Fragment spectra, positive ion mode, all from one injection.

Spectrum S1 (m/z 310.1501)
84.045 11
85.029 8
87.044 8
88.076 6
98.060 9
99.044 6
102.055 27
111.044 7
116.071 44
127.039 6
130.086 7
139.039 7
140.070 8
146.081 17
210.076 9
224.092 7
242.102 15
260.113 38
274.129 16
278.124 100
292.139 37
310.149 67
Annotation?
Composition C12H24NO8+; not identified further. Class: Organooxygen compounds. Estimated probability 1.00. Retention 55 s.
Peaks:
  84.045 C4H6NO+
  85.029 C4H5O2+
  87.044 C4H7O2+
  88.076 C4H10NO+
  98.060 C5H8NO+
  99.044 C5H7O2+
  102.055 C4H8NO2+
  111.044 C6H7O2+
  116.071 C5H10NO2+
  127.039 C6H7O3+
  130.086 C6H12NO2+
  139.039 C7H7O3+
  140.070 C7H10NO2+
  146.081 C6H12NO3+
  210.076 C10H12NO4+
  224.092 C11H14NO4+
  242.102 C11H16NO5+
  260.113 C11H18NO6+
  274.129 C12H20NO6+
  278.124 C11H20NO7+
  292.139 C12H22NO7+
  310.149 precursor

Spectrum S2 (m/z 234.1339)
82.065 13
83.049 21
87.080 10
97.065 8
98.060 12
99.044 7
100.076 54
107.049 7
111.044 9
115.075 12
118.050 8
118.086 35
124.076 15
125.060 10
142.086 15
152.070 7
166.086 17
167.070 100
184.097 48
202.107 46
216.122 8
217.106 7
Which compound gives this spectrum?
Composition C10H20NO5+; not identified further. This ion alone may not settle the call. Estimated probability 0.98. Retention 69 s.
Peaks:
  82.065 C5H8N+
  83.049 C5H7O+
  87.080 C5H11O+
  97.065 C6H9O+
  98.060 C5H8NO+
  99.044 C5H7O2+
  100.076 C5H10NO+
  107.049 C7H7O+
  111.044 C6H7O2+
  115.075 C6H11O2+
  118.050 C4H8NO3+
  118.086 C5H12NO2+
  124.076 C7H10NO+
  125.060 C7H9O2+
  142.086 C7H12NO2+
  152.070 C8H10NO2+
  166.086 C9H12NO2+
  167.070 C9H11O3+
  184.097 C9H14NO3+
  202.107 C9H16NO4+
  216.122 C10H18NO4+
  217.106 C10H17O5+

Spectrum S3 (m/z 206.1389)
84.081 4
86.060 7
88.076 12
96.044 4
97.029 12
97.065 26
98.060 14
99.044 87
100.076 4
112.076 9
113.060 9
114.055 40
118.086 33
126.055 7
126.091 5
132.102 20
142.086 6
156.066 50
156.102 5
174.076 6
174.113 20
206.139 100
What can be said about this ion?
Composition C9H20NO4+; not identified further. Estimated probability 0.94. Retention 70 s.
Peaks:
  84.081 C5H10N+
  86.060 C4H8NO+
  88.076 C4H10NO+
  96.044 C5H6NO+
  97.029 C5H5O2+
  97.065 C6H9O+
  98.060 C5H8NO+
  99.044 C5H7O2+
  100.076 C5H10NO+
  112.076 C6H10NO+
  113.060 C6H9O2+
  118.086 C5H12NO2+
  126.055 C6H8NO2+
  126.091 C7H12NO+
  132.102 C6H14NO2+
  142.086 C7H12NO2+
  156.102 C8H14NO2+
  174.113 C8H16NO3+
  206.139 precursor

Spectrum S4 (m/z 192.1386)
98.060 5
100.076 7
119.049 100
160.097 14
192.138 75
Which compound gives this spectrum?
Composition C12H18NO+; not identified further. Estimated probability 1.00. Retention 51 s.
Peaks:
  98.060 C5H8NO+
  100.076 C5H10NO+
  119.049 C8H7O+
  192.138 precursor

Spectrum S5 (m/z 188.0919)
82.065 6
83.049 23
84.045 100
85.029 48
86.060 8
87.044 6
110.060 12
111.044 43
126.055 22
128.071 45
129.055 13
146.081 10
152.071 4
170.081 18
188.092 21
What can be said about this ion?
Composition C8H14NO4+; not identified further. May be an in-source fragment. Estimated probability 1.00. Retention 64 s.
Peaks:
  82.065 C5H8N+
  83.049 C5H7O+
  84.045 C4H6NO+
  85.029 C4H5O2+
  86.060 C4H8NO+
  87.044 C4H7O2+
  110.060 C6H8NO+
  111.044 C6H7O2+
  126.055 C6H8NO2+
  128.071 C6H10NO2+
  129.055 C6H9O3+
  146.081 C6H12NO3+
  152.071 C8H10NO2+
  170.081 C8H12NO3+
  188.092 precursor

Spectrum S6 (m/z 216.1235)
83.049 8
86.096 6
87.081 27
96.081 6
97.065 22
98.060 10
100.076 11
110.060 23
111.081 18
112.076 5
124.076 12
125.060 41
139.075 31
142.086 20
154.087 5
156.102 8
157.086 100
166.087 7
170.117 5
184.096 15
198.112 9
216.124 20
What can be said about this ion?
Likely formula C10H17NO4 ([M+H]+, ion C10H18NO4+). Estimated probability 0.88. Retention 71 s.
Peaks:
  83.049 C5H7O+
  86.096 C5H12N+
  87.081 C5H11O+
  96.081 C6H10N+
  97.065 C6H9O+
  98.060 C5H8NO+
  100.076 C5H10NO+
  110.060 C6H8NO+
  111.081 C7H11O+
  112.076 C6H10NO+
  124.076 C7H10NO+
  125.060 C7H9O2+
  139.075 C8H11O2+
  142.086 C7H12NO2+
  154.087 C8H12NO2+
  156.102 C8H14NO2+
  157.086 C8H13O3+
  166.087 C9H12NO2+
  170.117 C9H16NO2+
  184.096 C9H14NO3+
  198.112 C10H16NO3+
  216.124 precursor

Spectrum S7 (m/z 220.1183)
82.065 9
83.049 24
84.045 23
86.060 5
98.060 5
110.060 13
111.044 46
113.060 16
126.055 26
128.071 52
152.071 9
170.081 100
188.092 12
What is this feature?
Composition C9H18NO5+; not identified further. Estimated probability 1.00. Retention 114 s.
Peaks:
  82.065 C5H8N+
  83.049 C5H7O+
  84.045 C4H6NO+
  86.060 C4H8NO+
  98.060 C5H8NO+
  110.060 C6H8NO+
  111.044 C6H7O2+
  113.060 C6H9O2+
  126.055 C6H8NO2+
  128.071 C6H10NO2+
  152.071 C8H10NO2+
  170.081 C8H12NO3+
  188.092 C8H14NO4+

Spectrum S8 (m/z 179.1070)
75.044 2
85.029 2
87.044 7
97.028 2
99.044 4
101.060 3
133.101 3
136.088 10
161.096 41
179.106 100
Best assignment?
Likely formula C11H14O2 ([M+H]+, ion C11H15O2+). Estimated probability 0.91. Retention 59 s.
Peaks:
  75.044 C3H7O2+
  85.029 C4H5O2+
  87.044 C4H7O2+
  97.028 C5H5O2+
  99.044 C5H7O2+
  101.060 C5H9O2+
  133.101 C10H13+
  136.088 C9H12O+•
  161.096 C11H13O+
  179.106 precursor

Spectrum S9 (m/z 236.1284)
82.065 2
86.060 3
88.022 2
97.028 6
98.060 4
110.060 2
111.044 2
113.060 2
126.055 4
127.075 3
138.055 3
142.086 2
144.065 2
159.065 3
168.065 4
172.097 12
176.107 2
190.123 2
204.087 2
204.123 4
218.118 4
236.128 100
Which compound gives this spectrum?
Composition C13H18NO3+; not identified further. Estimated probability 0.99. Retention 77 s.
Peaks:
  82.065 C5H8N+
  86.060 C4H8NO+
  97.028 C5H5O2+
  98.060 C5H8NO+
  110.060 C6H8NO+
  111.044 C6H7O2+
  113.060 C6H9O2+
  126.055 C6H8NO2+
  127.075 C7H11O2+
  138.055 C7H8NO2+
  142.086 C7H12NO2+
  144.065 C6H10NO3+
  168.065 C8H10NO3+
  172.097 C8H14NO3+
  176.107 C11H14NO+
  190.123 C12H16NO+
  218.118 C13H16NO2+
  236.128 precursor

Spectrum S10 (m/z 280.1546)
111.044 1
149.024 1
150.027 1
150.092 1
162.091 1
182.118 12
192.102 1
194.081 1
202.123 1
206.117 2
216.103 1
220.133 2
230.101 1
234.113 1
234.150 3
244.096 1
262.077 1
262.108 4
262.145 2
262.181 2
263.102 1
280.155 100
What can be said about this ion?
Composition C15H22NO4+; not identified further. Estimated probability 0.98. Retention 122 s.
Peaks:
  111.044 C6H7O2+
  149.024 C8H5O3+
  150.092 C9H12NO+
  162.091 C10H12NO+
  182.118 C10H16NO2+
  192.102 C11H14NO2+
  194.081 C10H12NO3+
  202.123 C13H16NO+
  206.117 C12H16NO2+
  216.103 C13H14NO2+
  220.133 C13H18NO2+
  234.113 C13H16NO3+
  234.150 C14H20NO2+
  280.155 precursor

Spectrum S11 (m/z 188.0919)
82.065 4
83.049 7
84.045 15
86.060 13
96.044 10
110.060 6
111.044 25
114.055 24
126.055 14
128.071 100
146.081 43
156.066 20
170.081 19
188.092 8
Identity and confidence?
Composition C8H14NO4+; not identified further. Class: Organooxygen compounds. May be an in-source fragment. Estimated probability 1.00. Retention 93 s.
Peaks:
  82.065 C5H8N+
  83.049 C5H7O+
  84.045 C4H6NO+
  86.060 C4H8NO+
  96.044 C5H6NO+
  110.060 C6H8NO+
  111.044 C6H7O2+
  114.055 C5H8NO2+
  126.055 C6H8NO2+
  128.071 C6H10NO2+
  146.081 C6H12NO3+
  156.066 C7H10NO3+
  170.081 C8H12NO3+
  188.092 precursor

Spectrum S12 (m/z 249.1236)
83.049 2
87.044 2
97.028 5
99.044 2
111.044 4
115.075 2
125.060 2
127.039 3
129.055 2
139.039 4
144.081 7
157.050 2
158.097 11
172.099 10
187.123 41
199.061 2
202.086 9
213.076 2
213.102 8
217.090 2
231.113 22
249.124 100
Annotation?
Likely formula C13H16N2O3 ([M+H]+, ion C13H17N2O3+). Estimated probability 0.87. Retention 112 s.
Peaks:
  83.049 C5H7O+
  87.044 C4H7O2+
  97.028 C5H5O2+
  99.044 C5H7O2+
  111.044 C6H7O2+
  115.075 C6H11O2+
  125.060 C7H9O2+
  127.039 C6H7O3+
  129.055 C6H9O3+
  139.039 C7H7O3+
  144.081 C10H10N+
  158.097 C11H12N+
  172.099 C11H12N2+•
  187.123 C12H15N2+
  202.086 C12H12NO2+
  213.102 C13H13N2O+
  231.113 C13H15N2O2+
  249.124 precursor

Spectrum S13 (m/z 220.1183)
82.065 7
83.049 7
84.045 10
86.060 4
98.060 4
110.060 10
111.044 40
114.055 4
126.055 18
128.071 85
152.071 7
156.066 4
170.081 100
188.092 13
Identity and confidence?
Composition C9H18NO5+; not identified further. Class: Organooxygen compounds. Estimated probability 1.00. Retention 90 s.
Peaks:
  82.065 C5H8N+
  83.049 C5H7O+
  84.045 C4H6NO+
  86.060 C4H8NO+
  98.060 C5H8NO+
  110.060 C6H8NO+
  111.044 C6H7O2+
  114.055 C5H8NO2+
  126.055 C6H8NO2+
  128.071 C6H10NO2+
  152.071 C8H10NO2+
  156.066 C7H10NO3+
  170.081 C8H12NO3+
  188.092 C8H14NO4+

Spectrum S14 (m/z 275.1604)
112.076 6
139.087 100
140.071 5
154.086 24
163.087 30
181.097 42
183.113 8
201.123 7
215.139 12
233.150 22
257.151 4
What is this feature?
Composition C12H23N2O5+; not identified further. Estimated probability 0.95. Retention 116 s.
Peaks:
  112.076 C6H10NO+
  139.087 C7H11N2O+
  140.071 C7H10NO2+
  154.086 C8H12NO2+
  163.087 C9H11N2O+
  181.097 C9H13N2O2+
  183.113 C9H15N2O2+
  201.123 C9H17N2O3+
  215.139 C10H19N2O3+
  233.150 C10H21N2O4+

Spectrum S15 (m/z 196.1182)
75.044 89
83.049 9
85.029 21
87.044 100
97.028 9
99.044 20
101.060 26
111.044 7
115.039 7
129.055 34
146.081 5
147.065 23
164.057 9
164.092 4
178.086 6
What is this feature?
Likely formula C7H14O5 ([M+NH4]+, ion C7H18NO5+). Estimated probability 0.96. Retention 60 s.
Possible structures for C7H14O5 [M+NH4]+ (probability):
  2-(dimethoxymethyl)oxolane-3,4-diol, COC(OC)C1OCC(O)C1O 4%
  5-(hydroxymethyl)-2,4-dimethoxyoxolan-3-ol, COC1OC(CO)C(OC)C1O 3%
  2-(hydroxymethyl)-4,5-dimethoxyoxolan-3-ol, COC1OC(CO)C(O)C1OC 3%
  something else 90%
Peaks:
  75.044 C3H7O2+
  83.049 C5H7O+
  85.029 C4H5O2+
  87.044 C4H7O2+
  97.028 C5H5O2+
  99.044 C5H7O2+
  101.060 C5H9O2+
  111.044 C6H7O2+
  115.039 C5H7O3+
  129.055 C6H9O3+
  147.065 C6H11O4+
  164.092 C6H14NO4+

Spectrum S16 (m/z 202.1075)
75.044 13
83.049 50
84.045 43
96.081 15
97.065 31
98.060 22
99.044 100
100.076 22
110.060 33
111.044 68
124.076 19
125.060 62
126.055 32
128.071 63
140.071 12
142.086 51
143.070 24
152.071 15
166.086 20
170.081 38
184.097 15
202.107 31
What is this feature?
Composition C9H16NO4+; not identified further. May be an in-source fragment. Estimated probability 1.00. Retention 82 s.
Peaks:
  75.044 C3H7O2+
  83.049 C5H7O+
  84.045 C4H6NO+
  96.081 C6H10N+
  97.065 C6H9O+
  98.060 C5H8NO+
  99.044 C5H7O2+
  100.076 C5H10NO+
  110.060 C6H8NO+
  111.044 C6H7O2+
  124.076 C7H10NO+
  125.060 C7H9O2+
  126.055 C6H8NO2+
  128.071 C6H10NO2+
  140.071 C7H10NO2+
  142.086 C7H12NO2+
  143.070 C7H11O3+
  152.071 C8H10NO2+
  166.086 C9H12NO2+
  170.081 C8H12NO3+
  184.097 C9H14NO3+
  202.107 precursor

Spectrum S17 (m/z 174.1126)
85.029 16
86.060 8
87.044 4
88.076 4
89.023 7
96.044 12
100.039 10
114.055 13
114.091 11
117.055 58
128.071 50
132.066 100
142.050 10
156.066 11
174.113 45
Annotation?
Likely formula C8H15NO3 ([M+H]+, ion C8H16NO3+). Estimated probability 0.89. Retention 109 s.
Peaks:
  85.029 C4H5O2+
  86.060 C4H8NO+
  87.044 C4H7O2+
  88.076 C4H10NO+
  89.023 C3H5O3+
  96.044 C5H6NO+
  100.039 C4H6NO2+
  114.055 C5H8NO2+
  114.091 C6H12NO+
  117.055 C5H9O3+
  128.071 C6H10NO2+
  132.066 C5H10NO3+
  174.113 precursor

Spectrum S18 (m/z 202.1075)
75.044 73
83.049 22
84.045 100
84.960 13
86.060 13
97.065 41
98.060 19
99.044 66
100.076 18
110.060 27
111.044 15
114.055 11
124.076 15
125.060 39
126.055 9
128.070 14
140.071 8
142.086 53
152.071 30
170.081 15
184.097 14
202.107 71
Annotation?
Composition C9H16NO4+; not identified further. Estimated probability 1.00. Retention 103 s.
Peaks:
  75.044 C3H7O2+
  83.049 C5H7O+
  84.045 C4H6NO+
  86.060 C4H8NO+
  97.065 C6H9O+
  98.060 C5H8NO+
  99.044 C5H7O2+
  100.076 C5H10NO+
  110.060 C6H8NO+
  111.044 C6H7O2+
  114.055 C5H8NO2+
  124.076 C7H10NO+
  125.060 C7H9O2+
  126.055 C6H8NO2+
  128.070 C6H10NO2+
  140.071 C7H10NO2+
  142.086 C7H12NO2+
  152.071 C8H10NO2+
  170.081 C8H12NO3+
  184.097 C9H14NO3+
  202.107 precursor

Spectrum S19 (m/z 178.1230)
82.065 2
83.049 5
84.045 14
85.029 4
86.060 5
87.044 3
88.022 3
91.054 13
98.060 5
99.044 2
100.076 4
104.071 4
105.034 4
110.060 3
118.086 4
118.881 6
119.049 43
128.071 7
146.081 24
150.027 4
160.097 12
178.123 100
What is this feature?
Likely formula C11H15NO ([M+H]+, ion C11H16NO+). Estimated probability 0.92. Retention 44 s.
Peaks:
  82.065 C5H8N+
  83.049 C5H7O+
  84.045 C4H6NO+
  86.060 C4H8NO+
  91.054 C7H7+
  98.060 C5H8NO+
  100.076 C5H10NO+
  105.034 C7H5O+
  110.060 C6H8NO+
  119.049 C8H7O+
  178.123 precursor

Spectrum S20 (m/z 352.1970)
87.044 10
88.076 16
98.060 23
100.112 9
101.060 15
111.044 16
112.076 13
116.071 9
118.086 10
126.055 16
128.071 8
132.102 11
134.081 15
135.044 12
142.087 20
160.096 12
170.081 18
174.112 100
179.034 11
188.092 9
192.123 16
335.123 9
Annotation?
Likely formula C15H29NO8 ([M+H]+, ion C15H30NO8+). Class: Organooxygen compounds. Estimated probability 0.93. Retention 76 s.
Peaks:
  87.044 C4H7O2+
  88.076 C4H10NO+
  98.060 C5H8NO+
  100.112 C6H14N+
  101.060 C5H9O2+
  111.044 C6H7O2+
  112.076 C6H10NO+
  116.071 C5H10NO2+
  118.086 C5H12NO2+
  126.055 C6H8NO2+
  128.071 C6H10NO2+
  132.102 C6H14NO2+
  134.081 C5H12NO3+
  135.044 C8H7O2+
  142.087 C7H12NO2+
  160.096 C7H14NO3+
  170.081 C8H12NO3+
  174.112 C8H16NO3+
  179.034 C9H7O4+
  188.092 C8H14NO4+
  192.123 C8H18NO4+

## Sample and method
Source given for the study: environmental samples
Acquired on: Q Exactive
Preparation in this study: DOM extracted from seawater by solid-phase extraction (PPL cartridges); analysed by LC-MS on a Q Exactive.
Method: Q Exactive LC-MS
Extract: solid-phase extraction (PPL)
Setting: coral reef
Material: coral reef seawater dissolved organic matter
Project: DOM - Curacao Coral Reef
Tags: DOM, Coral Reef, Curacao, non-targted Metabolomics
